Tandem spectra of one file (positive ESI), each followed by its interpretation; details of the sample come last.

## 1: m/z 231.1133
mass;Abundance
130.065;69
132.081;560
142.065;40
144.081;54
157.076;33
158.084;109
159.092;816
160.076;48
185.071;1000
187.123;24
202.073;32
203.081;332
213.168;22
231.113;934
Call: The ion is C13H15N2O2+. RT = 193 s.
Annotated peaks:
- 231.113 C13H15N2O2+ (precursor)
- 203.081 C11H11N2O2+ (loss of C2H4)
- 185.071 C11H9N2O+ (loss of C2H6O)
- 160.076 C10H10NO+ (loss of C3H5NO)
- 159.092 C10H11N2+ (loss of C3H4O2)
- 158.084 C10H10N2+•
- 144.081 C10H10N+ (loss of C3H5NO2)
- 132.081 C9H10N+ (loss of C4H5NO2)
- 130.065 C9H8N+

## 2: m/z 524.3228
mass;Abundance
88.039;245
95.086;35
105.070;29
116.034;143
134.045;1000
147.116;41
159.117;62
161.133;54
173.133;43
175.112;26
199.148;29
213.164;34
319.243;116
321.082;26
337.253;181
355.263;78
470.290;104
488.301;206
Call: Ion C28H46NO8+, likely [M+H]+ of C28H45NO8; structure open. Class: Steroids and steroid derivatives. RT = 194 s.
Annotated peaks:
- 488.301 C28H42NO6+ (loss of 2 H2O)
- 470.290 C28H40NO5+ (loss of 3 H2O)
- 355.263 C24H35O2+
- 173.133 C13H17+
- 161.133 C12H17+
- 159.117 C12H15+
- 147.116 C11H15+
- 134.045 C4H8NO4+
- 116.034 C4H6NO3+
- 88.039 C3H6NO2+

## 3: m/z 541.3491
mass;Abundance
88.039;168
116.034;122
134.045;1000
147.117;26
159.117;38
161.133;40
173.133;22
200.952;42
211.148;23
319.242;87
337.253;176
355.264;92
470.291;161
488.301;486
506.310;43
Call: Ion C28H49N2O8+, likely [M+NH4]+ of C28H45NO8; structure open. Class: Steroids and steroid derivatives. RT = 194 s.
Annotated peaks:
- 506.310 C28H44NO7+ (loss of H2O + NH3)
- 488.301 C28H42NO6+ (loss of 2 H2O + NH3)
- 470.291 C28H40NO5+ (loss of H9NO3)
- 161.133 C12H17+
- 134.045 C4H8NO4+
- 116.034 C4H6NO3+
- 88.039 C3H6NO2+
Ranked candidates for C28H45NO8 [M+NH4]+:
- Asp-CA, CC(CCC(=O)NC(CC(=O)O)C(=O)O)C1CCC2C3C(O)CC4CC(O)CCC4(C)C3CC(O)C12C 0.27
- Asp-bMCA, CC(CCC(=O)NC(CC(=O)O)C(=O)O)C1CCC2C3C(O)C(O)C4CC(O)CCC4(C)C3CCC12C (in silico) 0.10
- none of these 0.63

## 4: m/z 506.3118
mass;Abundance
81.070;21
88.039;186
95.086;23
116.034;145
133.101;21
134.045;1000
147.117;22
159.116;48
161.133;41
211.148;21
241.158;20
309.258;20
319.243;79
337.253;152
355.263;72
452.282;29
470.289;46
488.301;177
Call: Ion C28H44NO7+, likely [M+H]+ of C28H43NO7; structure open. Class: Steroids and steroid derivatives. RT = 195 s.
Annotated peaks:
- 488.301 C28H42NO6+ (loss of H2O)
- 355.263 C24H35O2+
- 337.253 C24H33O+
- 161.133 C12H17+
- 159.116 C12H15+
- 134.045 C4H8NO4+
- 116.034 C4H6NO3+
- 88.039 C3H6NO2+
Ranked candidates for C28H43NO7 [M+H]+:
- 7-oxoasparaginolithocholic acid, CC(CCC(=O)NC(CC(=O)O)C(=O)O)C1CCC2C3C(=O)CC4CC(O)CCC4(C)C3CCC12C 0.36
- none of these 0.64

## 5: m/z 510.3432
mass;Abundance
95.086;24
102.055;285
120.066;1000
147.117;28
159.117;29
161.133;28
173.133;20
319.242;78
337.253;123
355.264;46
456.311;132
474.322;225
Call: Ion C28H48NO7+, likely [M+H]+ of C28H47NO7; structure open. Class: Steroids and steroid derivatives. RT = 197 s.
Annotated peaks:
- 474.322 C28H44NO5+ (loss of 2 H2O)
- 456.311 C28H42NO4+ (loss of 3 H2O)
- 120.066 C4H10NO3+
- 102.055 C4H8NO2+
Ranked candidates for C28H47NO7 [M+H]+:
- Thr-bMCA, CC(O)C(NC(=O)CCC(C)C1CCC2C3C(O)C(O)C4CC(O)CCC4(C)C3CCC12C)C(=O)O (in silico) 0.04
- Thr-CA, CC(O)C(NC(=O)CCC(C)C1CCC2C3C(O)CC4CC(O)CCC4(C)C3CC(O)C12C)C(=O)O 0.03
- CC(CCC(=O)NC(CCO)C(=O)O)C1CCC2C3C(O)C(O)C4CC(O)CCC4(C)C3CCC12C (in silico) 0.03
- none of these 0.90

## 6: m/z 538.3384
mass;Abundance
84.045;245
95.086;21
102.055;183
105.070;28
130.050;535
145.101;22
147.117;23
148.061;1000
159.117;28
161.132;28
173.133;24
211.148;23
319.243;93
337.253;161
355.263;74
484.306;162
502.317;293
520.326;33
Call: Ion C29H48NO8+, likely [M+H]+ of C29H47NO8; structure open. Class: Steroids and steroid derivatives. RT = 197 s.
Annotated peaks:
- 502.317 C29H44NO6+ (loss of 2 H2O)
- 484.306 C29H42NO5+ (loss of 3 H2O)
- 355.263 C24H35O2+
- 148.061 C5H10NO4+
- 130.050 C5H8NO3+
- 102.055 C4H8NO2+
- 84.045 C4H6NO+

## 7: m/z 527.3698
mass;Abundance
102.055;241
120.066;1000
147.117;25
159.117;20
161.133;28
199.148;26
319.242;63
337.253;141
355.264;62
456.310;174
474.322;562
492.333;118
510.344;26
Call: Ion C28H51N2O7+, likely [M+NH4]+ of C28H47NO7; structure open. RT = 198 s.
Annotated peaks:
- 492.333 C28H46NO6+ (loss of H2O + NH3)
- 474.322 C28H44NO5+ (loss of 2 H2O + NH3)
- 456.310 C28H42NO4+ (loss of H9NO3)
- 120.066 C4H10NO3+
- 102.055 C4H8NO2+
Ranked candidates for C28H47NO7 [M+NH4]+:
- Thr-CA, CC(O)C(NC(=O)CCC(C)C1CCC2C3C(O)CC4CC(O)CCC4(C)C3CC(O)C12C)C(=O)O 0.18
- Thr-bMCA, CC(O)C(NC(=O)CCC(C)C1CCC2C3C(O)C(O)C4CC(O)CCC4(C)C3CCC12C)C(=O)O (in silico) 0.10
- none of these 0.72

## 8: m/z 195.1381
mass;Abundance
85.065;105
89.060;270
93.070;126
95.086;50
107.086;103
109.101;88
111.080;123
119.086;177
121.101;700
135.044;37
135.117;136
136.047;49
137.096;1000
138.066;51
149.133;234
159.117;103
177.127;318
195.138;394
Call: The ion is C12H19O2+. RT = 204 s.
Annotated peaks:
- 195.138 C12H19O2+ (precursor)
- 177.127 C12H17O+ (loss of H2O)
- 159.117 C12H15+ (loss of 2 H2O)
- 149.133 C11H17+ (loss of CH2O2)
- 137.096 C9H13O+ (loss of C3H6O)
- 135.117 C10H15+ (loss of C2H4O2)
- 121.101 C9H13+ (loss of C3H6O2)
- 119.086 C9H11+ (loss of C3H8O2)
- 111.080 C7H11O+ (loss of C5H8O)
- 109.101 C8H13+ (loss of C4H6O2)
- 107.086 C8H11+ (loss of C4H8O2)
- 95.086 C7H11+
- 93.070 C7H9+
- 85.065 C5H9O+

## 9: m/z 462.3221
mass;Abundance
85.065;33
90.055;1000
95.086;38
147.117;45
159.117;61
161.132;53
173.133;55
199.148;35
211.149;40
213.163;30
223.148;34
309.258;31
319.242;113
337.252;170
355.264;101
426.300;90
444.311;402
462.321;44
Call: Ion C27H44NO5+, likely [M+H]+ of C27H43NO5; structure open. RT = 214 s.
Annotated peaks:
- 462.321 C27H44NO5+ (precursor)
- 444.311 C27H42NO4+ (loss of H2O)
- 426.300 C27H40NO3+ (loss of 2 H2O)
- 355.264 C24H35O2+
- 337.252 C24H33O+
- 319.242 C24H31+
- 211.149 C16H19+
- 173.133 C13H17+
- 161.132 C12H17+
- 159.117 C12H15+
- 147.117 C11H15+
- 90.055 C3H8NO2+

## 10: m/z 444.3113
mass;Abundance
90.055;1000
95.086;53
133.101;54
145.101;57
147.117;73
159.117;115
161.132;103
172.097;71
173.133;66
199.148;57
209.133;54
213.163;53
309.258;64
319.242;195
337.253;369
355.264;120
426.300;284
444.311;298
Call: The ion is C27H42NO4+. Class: Steroids and steroid derivatives. RT = 214 s.
Annotated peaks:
- 444.311 C27H42NO4+ (precursor)
- 426.300 C27H40NO3+ (loss of H2O)
- 355.264 C24H35O2+ (loss of C3H7NO2)
- 337.253 C24H33O+
- 319.242 C24H31+
- 309.258 C23H33+
- 213.163 C16H21+
- 209.133 C16H17+
- 199.148 C15H19+
- 173.133 C13H17+
- 172.097 C8H14NO3+
- 161.132 C12H17+
- 159.117 C12H15+
- 147.117 C11H15+
- 145.101 C11H13+
- 133.101 C10H13+
- 95.086 C7H11+
- 90.055 C3H8NO2+

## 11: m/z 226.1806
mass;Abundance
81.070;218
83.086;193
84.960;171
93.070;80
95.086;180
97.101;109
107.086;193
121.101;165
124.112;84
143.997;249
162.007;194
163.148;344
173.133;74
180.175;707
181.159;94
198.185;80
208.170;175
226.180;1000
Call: The ion is C13H24NO2+. RT = 220 s.
Annotated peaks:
- 226.180 C13H24NO2+ (precursor)
- 208.170 C13H22NO+ (loss of H2O)
- 198.185 C12H24NO+ (loss of CO)
- 181.159 C12H21O+ (loss of CH3NO)
- 180.175 C12H22N+ (loss of CH2O2)
- 173.133 C13H17+ (loss of 2 H2O + NH3)
- 163.148 C12H19+ (loss of CH5NO2)
- 124.112 C8H14N+
- 121.101 C9H13+
- 107.086 C8H11+
- 97.101 C7H13+
- 95.086 C7H11+
- 93.070 C7H9+
- 83.086 C6H11+
- 81.070 C6H9+
Ranked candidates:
- 13-amino-13-oxotridecanoic acid, NC(=O)CCCCCCCCCCCC(=O)O as [M+H-H2O]+ (in silico) 0.07
- 12-cyanododecanoic acid, N#CCCCCCCCCCCCC(=O)O as [M+H]+ 0.04
- none of these 0.89

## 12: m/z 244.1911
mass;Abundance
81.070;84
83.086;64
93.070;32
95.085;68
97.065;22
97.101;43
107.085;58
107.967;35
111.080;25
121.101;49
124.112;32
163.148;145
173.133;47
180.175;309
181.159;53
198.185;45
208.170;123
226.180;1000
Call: Ion C13H26NO3+, likely [M+H]+ of C13H25NO3; structure open. Class: Fatty Acyls. RT = 220 s.
Annotated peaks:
- 226.180 C13H24NO2+ (loss of H2O)
- 208.170 C13H22NO+ (loss of 2 H2O)
- 198.185 C12H24NO+ (loss of CH2O2)
- 181.159 C12H21O+ (loss of CH5NO2)
- 180.175 C12H22N+ (loss of CH2O2 + H2O)
- 173.133 C13H17+ (loss of H9NO3)
- 163.148 C12H19+ (loss of CH7NO3)
- 121.101 C9H13+
- 107.085 C8H11+
- 97.101 C7H13+
- 95.085 C7H11+
- 83.086 C6H11+
- 81.070 C6H9+
Ranked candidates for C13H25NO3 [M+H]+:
- 13-amino-13-oxotridecanoic acid, NC(=O)CCCCCCCCCCCC(=O)O (in silico) 0.21
- none of these 0.79

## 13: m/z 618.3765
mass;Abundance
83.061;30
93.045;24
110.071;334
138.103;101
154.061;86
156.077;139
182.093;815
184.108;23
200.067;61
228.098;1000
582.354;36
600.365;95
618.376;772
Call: Ion formula probably C33H52N3O8+. RT = 224 s.
Annotated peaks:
- 618.376 C33H52N3O8+ (precursor)
- 600.365 C33H50N3O7+ (loss of H2O)
- 228.098 C9H14N3O4+
- 200.067 C7H10N3O4+
- 182.093 C8H12N3O2+
- 156.077 C6H10N3O2+
- 154.061 C6H8N3O2+
- 138.103 C7H12N3+
- 110.071 C5H8N3+

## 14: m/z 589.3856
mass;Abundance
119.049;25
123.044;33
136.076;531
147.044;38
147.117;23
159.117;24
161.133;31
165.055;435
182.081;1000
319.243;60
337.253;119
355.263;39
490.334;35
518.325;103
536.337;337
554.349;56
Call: Ion C33H53N2O7+, likely [M+NH4]+ of C33H49NO7; structure open. Class: Steroids and steroid derivatives. RT = 227 s.
Annotated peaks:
- 554.349 C33H48NO6+ (loss of H2O + NH3)
- 536.337 C33H46NO5+ (loss of 2 H2O + NH3)
- 518.325 C30H46O7+•
- 337.253 C24H33O+
- 319.243 C24H31+
- 182.081 C9H12NO3+
- 165.055 C9H9O3+
- 136.076 C8H10NO+
Ranked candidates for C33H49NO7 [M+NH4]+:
- Tyr-aMCA, CC(CCC(=O)NC(Cc1ccc(O)cc1)C(=O)O)C1CCC2C3C(O)C(O)C4CC(O)CCC4(C)C3CCC12C (in silico) 0.13
- none of these 0.87

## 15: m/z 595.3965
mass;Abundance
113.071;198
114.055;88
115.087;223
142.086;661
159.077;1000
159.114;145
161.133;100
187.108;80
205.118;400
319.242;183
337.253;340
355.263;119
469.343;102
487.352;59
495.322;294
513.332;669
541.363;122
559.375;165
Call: Ion C32H55N2O8+, likely [M+H]+ of C32H54N2O8; structure open. RT = 230 s.
Annotated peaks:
- 559.375 C32H51N2O6+ (loss of 2 H2O)
- 541.363 C32H49N2O5+ (loss of 3 H2O)
- 513.332 C30H45N2O5+ (loss of C2H10O3)
- 495.322 C30H43N2O4+
- 487.352 C29H47N2O4+
- 469.343 C29H45N2O3+
- 355.263 C24H35O2+
- 319.242 C24H31+
- 205.118 C8H17N2O4+
- 187.108 C8H15N2O3+
- 161.133 C12H17+
- 159.077 C6H11N2O3+
- 142.086 C7H12NO2+
- 115.087 C5H11N2O+
- 114.055 C5H8NO2+
- 113.071 C5H9N2O+

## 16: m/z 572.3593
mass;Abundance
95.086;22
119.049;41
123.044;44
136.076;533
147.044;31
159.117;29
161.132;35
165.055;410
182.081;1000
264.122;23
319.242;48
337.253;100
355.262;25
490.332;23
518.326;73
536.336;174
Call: Ion C33H50NO7+, likely [M+H]+ of C33H49NO7; structure open. Class: Steroids and steroid derivatives. RT = 231 s.
Annotated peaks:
- 536.336 C33H46NO5+ (loss of 2 H2O)
- 518.326 C33H44NO4+ (loss of 3 H2O)
- 337.253 C24H33O+
- 319.242 C24H31+
- 182.081 C9H12NO3+
- 165.055 C9H9O3+
- 136.076 C8H10NO+
- 123.044 C7H7O2+
- 119.049 C8H7O+

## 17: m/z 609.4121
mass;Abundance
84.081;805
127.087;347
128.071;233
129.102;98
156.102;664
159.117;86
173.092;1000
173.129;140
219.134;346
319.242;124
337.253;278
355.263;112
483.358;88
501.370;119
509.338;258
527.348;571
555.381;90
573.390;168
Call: Ion C33H57N2O8+, likely [M+H]+ of C33H56N2O8; structure open. Class: Steroids and steroid derivatives. RT = 240 s.
Annotated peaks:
- 573.390 C33H53N2O6+ (loss of 2 H2O)
- 555.381 C33H51N2O5+ (loss of 3 H2O)
- 527.348 C31H47N2O5+ (loss of C2H10O3)
- 509.338 C31H45N2O4+
- 501.370 C30H49N2O4+
- 483.358 C30H47N2O3+
- 355.263 C24H35O2+
- 319.242 C24H31+
- 219.134 C9H19N2O4+
- 173.129 C8H17N2O2+
- 173.092 C7H13N2O3+
- 159.117 C12H15+
- 156.102 C8H14NO2+
- 129.102 C6H13N2O+
- 128.071 C6H10NO2+
- 127.087 C6H11N2O+
- 84.081 C5H10N+

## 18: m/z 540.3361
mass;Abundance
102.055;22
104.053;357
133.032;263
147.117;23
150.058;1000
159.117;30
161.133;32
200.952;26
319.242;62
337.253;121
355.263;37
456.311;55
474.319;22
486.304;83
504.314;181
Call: Ion C29H50NO6S+, likely [M+H]+ of C29H49NO6S; structure open. Class: Steroids and steroid derivatives. RT = 242 s.
Annotated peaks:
- 504.314 C29H46NO4S+ (loss of 2 H2O)
- 486.304 C29H44NO3S+ (loss of 3 H2O)
- 456.311 C28H42NO4+ (loss of CH8O2S)
- 150.058 C5H12NO2S+
- 133.032 C5H9O2S+
- 104.053 C4H10NS+

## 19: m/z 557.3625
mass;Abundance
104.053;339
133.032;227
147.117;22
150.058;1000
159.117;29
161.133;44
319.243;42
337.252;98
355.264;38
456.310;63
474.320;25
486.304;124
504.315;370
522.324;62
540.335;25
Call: Ion C29H53N2O6S+, likely [M+NH4]+ of C29H49NO6S; structure open. Class: Steroids and steroid derivatives. RT = 243 s.
Annotated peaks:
- 522.324 C29H48NO5S+ (loss of H2O + NH3)
- 504.315 C29H46NO4S+ (loss of 2 H2O + NH3)
- 486.304 C29H44NO3S+ (loss of H9NO3)
- 456.310 C28H42NO4+
- 337.252 C16H37N2O3S+
- 161.133 C12H17+
- 150.058 C5H12NO2S+
- 133.032 C5H9O2S+
- 104.053 C4H10NS+
Ranked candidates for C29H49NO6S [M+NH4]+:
- Met-bMCA, CSCCC(NC(=O)CCC(C)C1CCC2C3C(O)C(O)C4CC(O)CCC4(C)C3CCC12C)C(=O)O (in silico) 0.18
- none of these 0.82

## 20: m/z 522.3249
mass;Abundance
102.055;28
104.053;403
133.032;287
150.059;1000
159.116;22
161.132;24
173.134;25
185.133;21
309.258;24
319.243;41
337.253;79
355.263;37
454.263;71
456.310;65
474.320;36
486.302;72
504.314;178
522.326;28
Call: Ion C29H48NO5S+, likely [M+H]+ of C29H47NO5S; structure open. Class: Steroids and steroid derivatives. RT = 243 s.
Annotated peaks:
- 522.326 C29H48NO5S+ (precursor)
- 504.314 C29H46NO4S+ (loss of H2O)
- 456.310 C28H42NO4+ (loss of CH6OS)
- 454.263 C24H40NO5S+ (loss of C5H8)
- 337.253 C24H33O+
- 150.059 C5H12NO2S+
- 133.032 C5H9O2S+
- 104.053 C4H10NS+
Ranked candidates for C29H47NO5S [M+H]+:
- 7-oxomethioninolithocholic acid, CSCCC(NC(=O)CCC(C)C1CCC2C3C(=O)CC4CC(O)CCC4(C)C3CCC12C)C(=O)O 0.24
- none of these 0.76

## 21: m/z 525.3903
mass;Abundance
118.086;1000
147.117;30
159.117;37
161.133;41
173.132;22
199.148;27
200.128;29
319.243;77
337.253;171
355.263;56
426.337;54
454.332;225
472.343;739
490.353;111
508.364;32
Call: Ion C29H53N2O6+, likely [M+NH4]+ of C29H49NO6; structure open. Class: Steroids and steroid derivatives. RT = 245 s.
Annotated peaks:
- 490.353 C29H48NO5+ (loss of H2O + NH3)
- 472.343 C29H46NO4+ (loss of 2 H2O + NH3)
- 454.332 C29H44NO3+ (loss of H9NO3)
- 426.337 C28H44NO2+ (loss of CH9NO4)
- 161.133 C12H17+
- 118.086 C5H12NO2+
Ranked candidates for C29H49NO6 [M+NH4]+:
- Val-gMCA, CC(C)C(NC(=O)CCC(C)C1CCC2C3C(O)C(O)C4CC(O)CCC4(C)C3CCC12C)C(=O)O (in silico) 0.19
- none of these 0.81

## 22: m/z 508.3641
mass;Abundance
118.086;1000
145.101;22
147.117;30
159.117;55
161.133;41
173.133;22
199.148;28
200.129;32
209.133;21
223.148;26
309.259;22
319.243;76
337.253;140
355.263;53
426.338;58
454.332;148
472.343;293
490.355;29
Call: Ion C29H50NO6+, likely [M+H]+ of C29H49NO6; structure open. Class: Steroids and steroid derivatives. RT = 249 s.
Annotated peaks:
- 472.343 C29H46NO4+ (loss of 2 H2O)
- 454.332 C29H44NO3+ (loss of 3 H2O)
- 426.338 C28H44NO2+ (loss of CH6O4)
- 161.133 C12H17+
- 159.117 C12H15+
- 118.086 C5H12NO2+

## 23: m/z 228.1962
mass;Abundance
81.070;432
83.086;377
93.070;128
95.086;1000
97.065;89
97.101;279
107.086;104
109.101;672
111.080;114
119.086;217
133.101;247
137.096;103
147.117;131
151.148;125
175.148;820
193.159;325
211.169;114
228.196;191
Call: The ion is C13H26NO2+. Class: Fatty Acyls. RT = 255 s.
Annotated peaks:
- 228.196 C13H26NO2+ (precursor)
- 211.169 C13H23O2+ (loss of NH3)
- 193.159 C13H21O+ (loss of H2O + NH3)
- 175.148 C13H19+ (loss of 2 H2O + NH3)
- 151.148 C11H19+ (loss of C2H7NO2)
- 147.117 C11H15+ (loss of C2H11NO2)
- 133.101 C10H13+ (loss of C3H13NO2)
- 119.086 C9H11+
- 111.080 C7H11O+
- 109.101 C8H13+
- 107.086 C8H11+
- 97.101 C7H13+
- 97.065 C6H9O+
- 95.086 C7H11+
- 93.070 C7H9+
- 83.086 C6H11+
- 81.070 C6H9+

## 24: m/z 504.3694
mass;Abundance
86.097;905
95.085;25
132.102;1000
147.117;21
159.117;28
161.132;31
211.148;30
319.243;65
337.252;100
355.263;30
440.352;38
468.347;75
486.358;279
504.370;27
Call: Ion C30H50NO5+, likely [M+H]+ of C30H49NO5; structure open. Class: Steroids and steroid derivatives. RT = 263 s.
Annotated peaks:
- 504.370 C30H50NO5+ (precursor)
- 486.358 C30H48NO4+ (loss of H2O)
- 468.347 C30H46NO3+ (loss of 2 H2O)
- 132.102 C6H14NO2+
- 86.097 C5H12N+
Ranked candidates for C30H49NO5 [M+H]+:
- 7-oxoisoleucinolithocholic acid, CCC(C)C(NC(=O)CCC(C)C1CCC2C3C(=O)CC4CC(O)CCC4(C)C3CCC12C)C(=O)O 0.24
- 7-oxoleucinolithocholic acid, CC(C)CC(NC(=O)CCC(C)C1CCC2C3C(=O)CC4CC(O)CCC4(C)C3CCC12C)C(=O)O 0.15
- none of these 0.61

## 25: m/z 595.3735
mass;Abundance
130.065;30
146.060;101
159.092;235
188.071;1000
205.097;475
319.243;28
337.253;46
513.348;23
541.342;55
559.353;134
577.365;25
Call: Ion C35H51N2O6+, likely [M+H]+ of C35H50N2O6; structure open. Class: Steroids and steroid derivatives. RT = 263 s.
Annotated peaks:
- 559.353 C35H47N2O4+ (loss of 2 H2O)
- 541.342 C35H45N2O3+ (loss of 3 H2O)
- 337.253 C24H33O+
- 205.097 C11H13N2O2+
- 188.071 C11H10NO2+
- 159.092 C10H11N2+
- 146.060 C9H8NO+

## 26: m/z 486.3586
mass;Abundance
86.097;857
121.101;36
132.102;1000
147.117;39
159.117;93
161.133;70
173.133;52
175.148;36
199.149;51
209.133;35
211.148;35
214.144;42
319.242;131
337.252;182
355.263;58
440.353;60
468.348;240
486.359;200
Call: The ion is C30H48NO4+. Class: Steroids and steroid derivatives. RT = 264 s.
Annotated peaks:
- 486.359 C30H48NO4+ (precursor)
- 468.348 C30H46NO3+ (loss of H2O)
- 440.353 C29H46NO2+ (loss of CH2O2)
- 355.263 C24H35O2+
- 337.252 C24H33O+
- 214.144 C11H20NO3+
- 199.149 C15H19+
- 173.133 C13H17+
- 161.133 C12H17+
- 159.117 C12H15+
- 132.102 C6H14NO2+
- 86.097 C5H12N+

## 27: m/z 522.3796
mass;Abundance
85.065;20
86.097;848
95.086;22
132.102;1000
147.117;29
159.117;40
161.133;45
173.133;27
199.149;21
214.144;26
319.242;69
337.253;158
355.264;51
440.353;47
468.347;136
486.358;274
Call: Ion C30H52NO6+, likely [M+H]+ of C30H51NO6; structure open. Class: Steroids and steroid derivatives. RT = 266 s.
Annotated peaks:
- 486.358 C30H48NO4+ (loss of 2 H2O)
- 468.347 C30H46NO3+ (loss of 3 H2O)
- 440.353 C29H46NO2+ (loss of CH6O4)
- 161.133 C12H17+
- 159.117 C12H15+
- 132.102 C6H14NO2+
- 86.097 C5H12N+
Ranked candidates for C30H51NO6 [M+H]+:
- CC(C)CC(NC(=O)CCC(C)C1CCC2C3C(O)C(O)C4CC(O)CCC4(C)C3CCC12C)C(=O)O (in silico) 0.20
- Ile/Leu-gMCA, CCC(C)C(NC(=O)CCC(C)C1CCC2C3C(O)C(O)C4CC(O)CCC4(C)C3CCC12C)C(=O)O (in silico) 0.03
- none of these 0.77

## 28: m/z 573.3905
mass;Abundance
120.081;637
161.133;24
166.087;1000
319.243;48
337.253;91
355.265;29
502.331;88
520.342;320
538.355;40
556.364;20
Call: Ion C33H53N2O6+, likely [M+NH4]+ of C33H49NO6; structure open. Class: Steroids and steroid derivatives. RT = 269 s.
Annotated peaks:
- 538.355 C33H48NO5+ (loss of H2O + NH3)
- 520.342 C33H46NO4+ (loss of 2 H2O + NH3)
- 502.331 C33H44NO3+ (loss of H9NO3)
- 337.253 C24H33O+
- 319.243 C24H31+
- 166.087 C9H12NO2+
- 120.081 C8H10N+
Ranked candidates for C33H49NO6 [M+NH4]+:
- Phe-CA, CC(CCC(=O)NC(Cc1ccccc1)C(=O)O)C1CCC2C3C(O)CC4CC(O)CCC4(C)C3CC(O)C12C 0.20
- Phe-gMCA, CC(CCC(=O)NC(Cc1ccccc1)C(=O)O)C1CCC2C3C(O)C(O)C4CC(O)CCC4(C)C3CCC12C (in silico) 0.16
- none of these 0.64

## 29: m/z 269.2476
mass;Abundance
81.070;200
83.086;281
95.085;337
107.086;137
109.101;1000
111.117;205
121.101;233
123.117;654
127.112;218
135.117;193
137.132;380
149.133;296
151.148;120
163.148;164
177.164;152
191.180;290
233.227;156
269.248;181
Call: Ion C17H33O2+, likely [M+H]+ of C17H32O2; structure open. RT = 393 s.
Annotated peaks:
- 269.248 C17H33O2+ (precursor)
- 233.227 C17H29+ (loss of 2 H2O)
- 191.180 C14H23+ (loss of C3H10O2)
- 151.148 C11H19+
- 137.132 C10H17+
- 135.117 C10H15+
- 127.112 C8H15O+
- 123.117 C9H15+
- 121.101 C9H13+
- 111.117 C8H15+
- 109.101 C8H13+
- 107.086 C8H11+
- 95.085 C7H11+
- 83.086 C6H11+
- 81.070 C6H9+

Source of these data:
MS platform: Q Exactive
Study design: Synthetic mixtures of conjugated bile acids were made by coupling eight bile acids with 22 amino acids. MS/MS spectra were acquired as reference standards for reverse metabolomics searches of public data.
Sample: run type: standard; method: Q Exactive, positive mode LC-MS/MS; material: synthetic conjugated bile acid mixture (bile acids CA, CDCA, DCA, HDCA, UDCA, aMCA, bMCA, gMCA with amino acids)
Title: Synthetic Conjugated Bile Acid Mixtures qexactive
